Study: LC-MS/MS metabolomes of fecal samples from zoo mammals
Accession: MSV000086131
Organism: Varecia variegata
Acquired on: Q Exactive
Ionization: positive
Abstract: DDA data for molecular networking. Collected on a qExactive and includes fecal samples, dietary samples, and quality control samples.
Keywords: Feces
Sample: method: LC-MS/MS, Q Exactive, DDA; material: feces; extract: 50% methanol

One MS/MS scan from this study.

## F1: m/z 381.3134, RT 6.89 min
strong (>30%): 81.0701 [C6H9+] 95.0855 [C7H11+] 109.1012 [C8H13+] 286.9646 316.9736 381.3145 [C27H41O+ precursor]
medium (5-30%): 69.0698 [C5H9+] 107.0854 [C8H11+] 119.0855 [C9H11+] 121.1012 [C9H13+] 123.1170 [C9H15+] 133.1014 [C10H13+] 135.1170 [C10H15+] 145.1013 [C11H13+] 147.1175 [C11H15+] 149.1323 [C11H17+] 159.1169 [C12H15+] 161.1320 [C12H17+] 175.1477 [C13H19+] 177.1641 [C13H21+] 185.1325 [C14H17+] 187.1480 [C14H19+] 189.1634 [C14H21+] 199.1472 [C15H19+] 201.1635 [C15H21+] 213.1632 [C16H21+] 220.9060 229.1577 [C16H21O+] 241.1946 [C18H25+] 253.1951 [C19H25+] 255.2108 [C19H27+] 269.1898 [C19H25O+] 271.2054 [C19H27O+] 298.9642 311.2711 363.3044 [C27H39+ (loss of H2O)]
Composition C27H41O+; not identified further. Likely class: Steroids and steroid derivatives.
